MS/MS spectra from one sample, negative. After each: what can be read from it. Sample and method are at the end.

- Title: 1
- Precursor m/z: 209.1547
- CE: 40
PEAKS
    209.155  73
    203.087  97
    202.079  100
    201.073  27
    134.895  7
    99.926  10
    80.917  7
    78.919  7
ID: Not annotated. tR 1.0 min.

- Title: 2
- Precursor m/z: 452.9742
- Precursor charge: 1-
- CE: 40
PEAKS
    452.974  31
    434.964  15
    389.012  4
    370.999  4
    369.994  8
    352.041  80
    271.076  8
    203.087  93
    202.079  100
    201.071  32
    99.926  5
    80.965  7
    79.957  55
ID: Unknown. tR 1.1 min.

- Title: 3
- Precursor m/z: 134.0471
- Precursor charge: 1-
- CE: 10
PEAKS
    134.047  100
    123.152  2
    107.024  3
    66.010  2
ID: The ion is C5H4N5-. tR 1.1 min.

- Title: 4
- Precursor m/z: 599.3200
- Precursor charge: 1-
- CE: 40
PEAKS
    599.320  100 = C27H52O12P- precursor
    419.260  3
    315.049  9 = C9H16O10P-
    283.264  62 = C18H35O2-
    241.012  25 = C6H10O8P-
    203.087  46
    202.079  41
    202.056  3
    201.072  14
    152.996  47 = C3H6O5P-
    96.970  9 = H2O4P-
    78.959  34 = O3P-
ID: lysophosphatidylinositol; LPI 18:0; C27H53O12P; [M-H]-. tR 1.1 min.

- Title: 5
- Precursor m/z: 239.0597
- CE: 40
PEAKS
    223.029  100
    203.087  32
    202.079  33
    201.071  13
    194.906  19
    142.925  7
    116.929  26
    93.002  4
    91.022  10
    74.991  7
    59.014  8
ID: Not annotated. tR 1.1 min.

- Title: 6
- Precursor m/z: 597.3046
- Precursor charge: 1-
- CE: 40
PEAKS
    597.303  76 = C27H50O12P- precursor
    391.007  8
    375.030  24
    365.082  5
    315.050  11
    281.248  51 = C18H33O2-
    271.077  5
    241.012  16 = C6H10O8P-
    203.087  98
    203.051  5
    202.079  100
    201.071  28
    152.996  40 = C3H6O5P-
    96.970  8 = H2O4P-
    78.959  29 = O3P-
ID: lysophosphatidylinositol; LPI 18:1; C27H51O12P; [M-H]-. tR 1.1 min.

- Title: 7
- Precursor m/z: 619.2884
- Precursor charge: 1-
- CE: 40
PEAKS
    619.288  81 = C29H48O12P- precursor
    375.033  9
    315.049  11 = C9H16O10P-
    303.233  22 = C20H31O2-
    241.013  16 = C6H10O8P-
    203.087  91
    202.079  100
    201.071  34
    152.996  37 = C3H6O5P-
    78.959  30 = O3P-
ID: LPI 20:4, C29H49O12P, [M-H]-; lysophosphatidylinositol by its class-specific fragments. tR 1.1 min.

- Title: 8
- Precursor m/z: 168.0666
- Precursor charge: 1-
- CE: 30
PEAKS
    168.067  60 = C8H10NO3- precursor
    166.051  33
    150.056  100 = C8H8NO2-
    138.056  20 = C7H8NO2-
    132.868  7
    122.061  58 = C7H8NO-
    121.053  5
    108.046  15 = C6H6NO-
ID: Putatively pyridoxine (C8H11NO3, [M-H]-): Cc1ncc(CO)c(CO)c1O. Class: Organoheterocyclic compounds > Pyridines and derivatives. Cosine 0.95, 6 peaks. tR 1.1 min.

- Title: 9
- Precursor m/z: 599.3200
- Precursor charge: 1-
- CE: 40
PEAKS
    599.320  100 = C27H52O12P- precursor
    419.253  3
    315.049  8 = C9H16O10P-
    283.264  56 = C18H35O2-
    283.224  3
    241.012  21 = C6H10O8P-
    203.087  28
    202.079  25
    201.071  8
    152.996  39 = C3H6O5P-
    96.969  8 = H2O4P-
    78.959  33 = O3P-
ID: lysophosphatidylinositol; LPI 18:0; C27H53O12P; [M-H]-. tR 1.2 min.

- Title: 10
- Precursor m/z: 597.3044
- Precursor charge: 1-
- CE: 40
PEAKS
    597.305  86 = C27H50O12P- precursor
    315.048  7 = C9H16O10P-
    281.286  4 = C19H37O-
    281.249  56 = C18H33O2-
    241.012  25 = C6H10O8P-
    203.087  100
    202.079  100
    201.072  28
    152.996  42 = C3H6O5P-
    96.970  6 = H2O4P-
    78.959  33 = O3P-
ID: LPI 18:1, C27H51O12P, [M-H]-; lysophosphatidylinositol by its class-specific fragments. The chain is known only by its carbons and double bonds. tR 1.2 min.

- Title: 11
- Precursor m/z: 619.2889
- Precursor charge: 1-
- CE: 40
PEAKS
    619.289  72 = C29H48O12P- precursor
    315.049  12 = C9H16O10P-
    303.233  23 = C20H31O2-
    241.012  21 = C6H10O8P-
    203.087  100
    202.079  95
    201.072  31
    152.996  36 = C3H6O5P-
    96.970  6 = H2O4P-
    78.959  31 = O3P-
ID: Lipid: LPI 20:4 (C29H49O12P, [M-H]-). tR 1.2 min.

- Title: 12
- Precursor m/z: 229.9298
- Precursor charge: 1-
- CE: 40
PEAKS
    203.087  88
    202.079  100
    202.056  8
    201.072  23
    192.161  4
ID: No annotation. tR 1.3 min.

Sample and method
Acquired on: Thermo Orbitrap Exploris 120
Run type: pooled QC
Run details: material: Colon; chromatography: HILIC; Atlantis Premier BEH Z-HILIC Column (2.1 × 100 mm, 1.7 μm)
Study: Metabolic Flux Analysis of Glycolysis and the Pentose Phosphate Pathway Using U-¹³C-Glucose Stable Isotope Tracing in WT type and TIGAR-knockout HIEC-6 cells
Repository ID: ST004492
